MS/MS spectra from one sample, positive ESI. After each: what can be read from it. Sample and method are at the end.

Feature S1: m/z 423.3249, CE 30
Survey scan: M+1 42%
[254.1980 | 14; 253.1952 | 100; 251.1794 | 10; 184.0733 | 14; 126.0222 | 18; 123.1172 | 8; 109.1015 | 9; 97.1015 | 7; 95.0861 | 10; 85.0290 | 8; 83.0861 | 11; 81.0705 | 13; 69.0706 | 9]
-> The ion is C29H43O2+. Estimated probability 0.95. Eluted at 790 s.
Peak formulas, by exact mass: 69.0706 = C5H9+; 81.0705 = C6H9+; 83.0861 = C6H11+; 85.0290 = C4H5O2+; 95.0861 = C7H11+; 97.1015 = C7H13+; 109.1015 = C8H13+; 123.1172 = C9H15+; 251.1794 = C19H23+ (loss of C10H20O2); 253.1952 = C19H25+ (loss of C10H18O2)

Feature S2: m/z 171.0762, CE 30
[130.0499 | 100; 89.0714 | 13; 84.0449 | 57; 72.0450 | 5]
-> The ion is C7H11N2O3+. Class: Carboxylic acids and derivatives. Estimated probability 1.00. Eluted at 791 s.
Peak formulas, by exact mass: 72.0450 = C3H6NO+ (loss of C4H5NO2); 84.0449 = C4H6NO+ (loss of C3H5NO2); 89.0714 = C3H9N2O+ (loss of C4H2O2); 130.0499 = C5H8NO3+ (loss of C2H3N)
Possible structures for C7H12N2O4 [M+H-H2O]+ (probability): Aceglutamide, CC(=O)NC(CCC(N)=O)C(=O)O 0.30; other 0.70

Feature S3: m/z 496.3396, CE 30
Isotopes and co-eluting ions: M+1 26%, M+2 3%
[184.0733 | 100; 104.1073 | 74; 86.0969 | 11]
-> Lipid: LPC 16:0 (C24H50NO7P, [M+H]+). Eluted at 791 s.
Peak formulas, by exact mass: 86.0969 = C5H12N+; 104.1073 = C5H14NO+; 184.0733 = C5H15NO4P+

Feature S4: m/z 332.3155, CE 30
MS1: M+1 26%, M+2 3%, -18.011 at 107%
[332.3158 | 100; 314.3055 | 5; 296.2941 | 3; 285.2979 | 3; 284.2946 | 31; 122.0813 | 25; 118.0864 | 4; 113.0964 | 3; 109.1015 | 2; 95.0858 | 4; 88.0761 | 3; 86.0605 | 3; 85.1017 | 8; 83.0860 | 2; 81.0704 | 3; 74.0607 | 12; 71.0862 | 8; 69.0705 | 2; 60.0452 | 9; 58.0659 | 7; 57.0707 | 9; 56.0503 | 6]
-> The ion is C19H42NO3+. Class: Organonitrogen compounds. Estimated probability 0.97. Eluted at 791 s.
Peak formulas, by exact mass: 56.0503 = C3H6N+; 57.0707 = C4H9+; 58.0659 = C3H8N+; 60.0452 = C2H6NO+; 69.0705 = C5H9+; 71.0862 = C5H11+; 74.0607 = C3H8NO+; 81.0704 = C6H9+; 83.0860 = C6H11+; 85.1017 = C6H13+; 86.0605 = C4H8NO+; 88.0761 = C4H10NO+; 95.0858 = C7H11+; 109.1015 = C8H13+; 113.0964 = C7H13O+; 118.0864 = C5H12NO2+; 122.0813 = C4H12NO3+; 284.2946 = C18H38NO+ (loss of CH4O2); 314.3055 = C19H40NO2+ (loss of H2O); 332.3158 = C19H42NO3+ precursor
Possible structures for C19H42NO3 [M]+ (probability): CCCCCCCCCCCCCCC[N+](O)(CCO)CCO (in silico) 0.14; other 0.86

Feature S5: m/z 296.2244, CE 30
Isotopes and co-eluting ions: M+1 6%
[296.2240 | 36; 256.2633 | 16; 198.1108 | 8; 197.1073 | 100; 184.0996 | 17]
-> Unknown. Eluted at 792 s.

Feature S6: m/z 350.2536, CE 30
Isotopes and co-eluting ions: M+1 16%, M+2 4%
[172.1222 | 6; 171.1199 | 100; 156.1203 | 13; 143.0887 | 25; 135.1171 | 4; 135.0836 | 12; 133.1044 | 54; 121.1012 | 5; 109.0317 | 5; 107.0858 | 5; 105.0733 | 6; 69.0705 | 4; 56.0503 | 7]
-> Unassigned. Eluted at 792 s.

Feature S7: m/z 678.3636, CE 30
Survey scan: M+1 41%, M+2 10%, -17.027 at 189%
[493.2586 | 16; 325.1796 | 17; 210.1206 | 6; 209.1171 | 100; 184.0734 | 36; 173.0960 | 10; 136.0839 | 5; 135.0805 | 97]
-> Unassigned. Eluted at 798 s.

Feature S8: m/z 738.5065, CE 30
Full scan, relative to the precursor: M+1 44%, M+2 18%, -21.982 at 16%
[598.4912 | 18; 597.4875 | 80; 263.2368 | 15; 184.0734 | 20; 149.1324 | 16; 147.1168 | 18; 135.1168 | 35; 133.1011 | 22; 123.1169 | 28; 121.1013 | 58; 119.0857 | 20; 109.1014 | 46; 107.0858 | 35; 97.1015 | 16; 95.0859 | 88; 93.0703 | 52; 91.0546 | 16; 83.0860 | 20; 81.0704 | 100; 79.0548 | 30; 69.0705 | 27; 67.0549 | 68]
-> The ion is C41H73NO8P+. Class: Glycerophospholipids. Estimated probability 1.00. Eluted at 799 s.
Peak formulas, by exact mass: 67.0549 = C5H7+; 69.0705 = C5H9+; 79.0548 = C6H7+; 81.0704 = C6H9+; 83.0860 = C6H11+; 91.0546 = C7H7+; 93.0703 = C7H9+; 95.0859 = C7H11+; 97.1015 = C7H13+; 107.0858 = C8H11+; 109.1014 = C8H13+; 119.0857 = C9H11+; 121.1013 = C9H13+; 123.1169 = C9H15+; 133.1011 = C10H13+; 135.1168 = C10H15+; 147.1168 = C11H15+; 149.1324 = C11H17+; 184.0734 = C5H15NO4P+; 263.2368 = C18H31O+

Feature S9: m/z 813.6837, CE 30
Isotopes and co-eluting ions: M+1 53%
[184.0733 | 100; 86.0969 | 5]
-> Lipid: SM 42:2;O2 (C47H93N2O6P, [M+H]+). Eluted at 801 s.
Peak formulas, by exact mass: 86.0969 = C5H12N+; 184.0733 = C5H15NO4P+

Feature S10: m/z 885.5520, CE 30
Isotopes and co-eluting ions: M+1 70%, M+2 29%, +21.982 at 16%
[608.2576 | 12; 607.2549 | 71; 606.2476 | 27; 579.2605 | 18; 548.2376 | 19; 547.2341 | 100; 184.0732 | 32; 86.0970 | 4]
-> Not annotated. Eluted at 804 s.

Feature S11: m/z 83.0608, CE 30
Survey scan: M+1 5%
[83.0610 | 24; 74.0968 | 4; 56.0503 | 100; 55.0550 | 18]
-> No confident match or formula. Eluted at 807 s.

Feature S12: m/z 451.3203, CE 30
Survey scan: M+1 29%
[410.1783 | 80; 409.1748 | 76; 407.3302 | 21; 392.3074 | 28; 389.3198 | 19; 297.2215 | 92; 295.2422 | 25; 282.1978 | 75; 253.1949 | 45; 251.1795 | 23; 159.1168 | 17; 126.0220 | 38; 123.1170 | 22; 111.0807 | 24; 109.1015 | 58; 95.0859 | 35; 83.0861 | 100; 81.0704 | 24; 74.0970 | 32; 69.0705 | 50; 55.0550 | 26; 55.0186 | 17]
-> The ion is C30H43O3+. Estimated probability 0.97. Eluted at 808 s.
Peak formulas, by exact mass: 55.0186 = C3H3O+; 55.0550 = C4H7+; 69.0705 = C5H9+; 81.0704 = C6H9+; 83.0861 = C6H11+; 95.0859 = C7H11+; 109.1015 = C8H13+; 111.0807 = C7H11O+; 123.1170 = C9H15+; 159.1168 = C12H15+; 251.1795 = C19H23+; 253.1949 = C19H25+ (loss of C11H18O3); 282.1978 = C20H26O+•; 295.2422 = C22H31+ (loss of C8H12O3); 297.2215 = C21H29O+ (loss of C9H14O2); 392.3074 = C28H40O+•

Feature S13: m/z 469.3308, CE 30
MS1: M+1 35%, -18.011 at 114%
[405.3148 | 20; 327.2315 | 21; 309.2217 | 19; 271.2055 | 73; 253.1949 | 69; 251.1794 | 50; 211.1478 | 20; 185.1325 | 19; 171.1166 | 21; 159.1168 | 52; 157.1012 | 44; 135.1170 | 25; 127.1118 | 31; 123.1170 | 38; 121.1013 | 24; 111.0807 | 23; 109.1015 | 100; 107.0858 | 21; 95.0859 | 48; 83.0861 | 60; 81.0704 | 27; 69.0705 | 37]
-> The ion is C30H45O4+. Estimated probability 0.97. Eluted at 808 s.
Peak formulas, by exact mass: 69.0705 = C5H9+; 81.0704 = C6H9+; 83.0861 = C6H11+; 95.0859 = C7H11+; 107.0858 = C8H11+; 109.1015 = C8H13+; 111.0807 = C7H11O+; 121.1013 = C9H13+; 123.1170 = C9H15+; 127.1118 = C8H15O+; 135.1170 = C10H15+; 157.1012 = C12H13+; 159.1168 = C12H15+; 171.1166 = C13H15+; 185.1325 = C14H17+; 211.1478 = C16H19+; 251.1794 = C19H23+; 253.1949 = C19H25+; 271.2055 = C19H27O+ (loss of C11H18O3); 309.2217 = C22H29O+ (loss of C8H16O3); 327.2315 = C22H31O2+ (loss of C8H14O2); 405.3148 = C29H41O+ (loss of CH2O2 + H2O)

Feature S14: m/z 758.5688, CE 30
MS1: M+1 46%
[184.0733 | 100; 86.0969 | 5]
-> Fragments are those of a phosphatidylcholine. Mass fits PC 34:2, C42H80NO8P, as [M+H]+. Eluted at 809 s.
Peak formulas, by exact mass: 86.0969 = C5H12N+; 184.0733 = C5H15NO4P+

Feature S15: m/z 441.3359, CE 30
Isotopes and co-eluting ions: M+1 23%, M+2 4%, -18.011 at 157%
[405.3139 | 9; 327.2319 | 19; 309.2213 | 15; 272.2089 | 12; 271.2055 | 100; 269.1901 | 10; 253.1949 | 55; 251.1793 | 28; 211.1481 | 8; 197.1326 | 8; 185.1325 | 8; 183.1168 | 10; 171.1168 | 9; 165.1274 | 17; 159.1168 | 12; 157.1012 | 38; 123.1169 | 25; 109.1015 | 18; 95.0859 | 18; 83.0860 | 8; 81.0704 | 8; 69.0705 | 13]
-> The ion is C29H45O3+. Estimated probability 0.96. Eluted at 810 s.
Peak formulas, by exact mass: 69.0705 = C5H9+; 81.0704 = C6H9+; 83.0860 = C6H11+; 95.0859 = C7H11+; 109.1015 = C8H13+; 123.1169 = C9H15+; 157.1012 = C12H13+; 159.1168 = C12H15+; 165.1274 = C11H17O+; 171.1168 = C13H15+; 183.1168 = C14H15+; 185.1325 = C14H17+; 197.1326 = C15H17+; 211.1481 = C16H19+; 251.1793 = C19H23+ (loss of C10H22O3); 253.1949 = C19H25+ (loss of C10H20O3); 269.1901 = C19H25O+ (loss of C10H20O2); 271.2055 = C19H27O+ (loss of C10H18O2); 309.2213 = C22H29O+ (loss of C7H16O2); 327.2319 = C22H31O2+ (loss of C7H14O)

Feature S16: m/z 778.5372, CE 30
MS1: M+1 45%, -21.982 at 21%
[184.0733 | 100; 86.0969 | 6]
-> Lipid: PC 36:6 (C44H76NO8P, [M+H]+). Only the total of carbons and double bonds is known. Eluted at 811 s.
Peak formulas, by exact mass: 86.0969 = C5H12N+; 184.0733 = C5H15NO4P+

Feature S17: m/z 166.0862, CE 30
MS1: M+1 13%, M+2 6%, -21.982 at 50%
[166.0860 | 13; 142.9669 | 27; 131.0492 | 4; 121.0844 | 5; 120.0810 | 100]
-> The ion is C9H12NO2+. Class: Carboxylic acids and derivatives. Estimated probability 1.00. Eluted at 813 s.
Peak formulas, by exact mass: 120.0810 = C8H10N+ (loss of CH2O2); 131.0492 = C9H7O+ (loss of H2O + NH3); 166.0860 = C9H12NO2+ precursor

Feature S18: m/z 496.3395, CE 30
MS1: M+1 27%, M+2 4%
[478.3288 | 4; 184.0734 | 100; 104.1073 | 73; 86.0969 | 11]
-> lysophosphatidylcholine; LPC 16:0; C24H50NO7P; [M+H]+. Eluted at 814 s.
Peak formulas, by exact mass: 86.0969 = C5H12N+; 104.1073 = C5H14NO+; 184.0734 = C5H15NO4P+; 478.3288 = C24H49NO6P+ (loss of H2O)

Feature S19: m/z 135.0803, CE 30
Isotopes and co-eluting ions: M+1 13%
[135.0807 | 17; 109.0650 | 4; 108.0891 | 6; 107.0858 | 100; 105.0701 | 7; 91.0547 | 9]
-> The ion is C9H11O+. Class: Benzene and substituted derivatives. Estimated probability 1.00. Eluted at 814 s.
Peak formulas, by exact mass: 91.0547 = C7H7+ (loss of C2H4O); 105.0701 = C8H9+ (loss of CH2O); 107.0858 = C8H11+ (loss of CO); 109.0650 = C7H9O+ (loss of C2H2); 135.0807 = C9H11O+ precursor

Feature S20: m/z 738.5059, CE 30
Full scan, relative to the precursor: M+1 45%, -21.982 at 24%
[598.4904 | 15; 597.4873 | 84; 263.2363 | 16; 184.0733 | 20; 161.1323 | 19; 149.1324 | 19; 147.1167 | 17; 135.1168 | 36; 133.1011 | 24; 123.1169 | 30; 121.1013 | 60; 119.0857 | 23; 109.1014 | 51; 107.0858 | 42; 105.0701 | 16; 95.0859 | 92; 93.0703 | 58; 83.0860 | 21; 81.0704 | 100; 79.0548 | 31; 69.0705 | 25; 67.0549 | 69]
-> The ion is C41H73NO8P+. Estimated probability 1.00. Eluted at 823 s.
Peak formulas, by exact mass: 67.0549 = C5H7+; 69.0705 = C5H9+; 79.0548 = C6H7+; 81.0704 = C6H9+; 83.0860 = C6H11+; 93.0703 = C7H9+; 95.0859 = C7H11+; 105.0701 = C8H9+; 107.0858 = C8H11+; 109.1014 = C8H13+; 119.0857 = C9H11+; 121.1013 = C9H13+; 123.1169 = C9H15+; 133.1011 = C10H13+; 135.1168 = C10H15+; 147.1167 = C11H15+; 149.1324 = C11H17+; 161.1323 = C12H17+; 184.0733 = C5H15NO4P+

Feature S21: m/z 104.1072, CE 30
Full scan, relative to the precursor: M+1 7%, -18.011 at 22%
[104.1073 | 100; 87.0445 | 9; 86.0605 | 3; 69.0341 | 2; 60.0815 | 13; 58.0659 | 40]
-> The ion is C5H14NO+. Class: Organonitrogen compounds. Possibly formed in the source. Estimated probability 1.00. Eluted at 823 s.
Peak formulas, by exact mass: 58.0659 = C3H8N+ (loss of C2H6O); 60.0815 = C3H10N+ (loss of C2H4O); 104.1073 = C5H14NO+ precursor

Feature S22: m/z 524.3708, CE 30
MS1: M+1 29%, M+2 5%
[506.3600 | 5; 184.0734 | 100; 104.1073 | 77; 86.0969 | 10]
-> Lipid: LPC 18:0 (C26H54NO7P, [M+H]+). Eluted at 825 s.
Peak formulas, by exact mass: 86.0969 = C5H12N+; 104.1073 = C5H14NO+; 184.0734 = C5H15NO4P+; 506.3600 = C26H53NO6P+ (loss of H2O)

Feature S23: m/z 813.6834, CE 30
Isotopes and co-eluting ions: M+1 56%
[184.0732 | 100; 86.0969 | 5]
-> Level 3: SM 42:2;O2 | C47H93N2O6P | [M+H]+. Eluted at 825 s.
Peak formulas, by exact mass: 86.0969 = C5H12N+; 184.0732 = C5H15NO4P+

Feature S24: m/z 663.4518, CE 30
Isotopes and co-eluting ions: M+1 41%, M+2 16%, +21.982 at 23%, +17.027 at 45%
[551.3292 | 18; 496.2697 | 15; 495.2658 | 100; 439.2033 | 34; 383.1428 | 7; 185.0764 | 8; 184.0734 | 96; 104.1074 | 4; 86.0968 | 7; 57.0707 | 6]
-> Not annotated. Eluted at 825 s.

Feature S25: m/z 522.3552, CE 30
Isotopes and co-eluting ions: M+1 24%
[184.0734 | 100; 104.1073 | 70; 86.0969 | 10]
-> LPC 18:1, C26H52NO7P, [M+H]+; lysophosphatidylcholine by its class-specific fragments. Eluted at 827 s.
Peak formulas, by exact mass: 86.0969 = C5H12N+; 104.1073 = C5H14NO+; 184.0734 = C5H15NO4P+

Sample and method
Organism or sample type: Mus musculus
Acquired on: Thermo Q Exactive Orbitrap
This injection: method: positive mode; strain: C57BL/6; treatment: sham surgery; material: kidney; time: day 21 after surgery
Project: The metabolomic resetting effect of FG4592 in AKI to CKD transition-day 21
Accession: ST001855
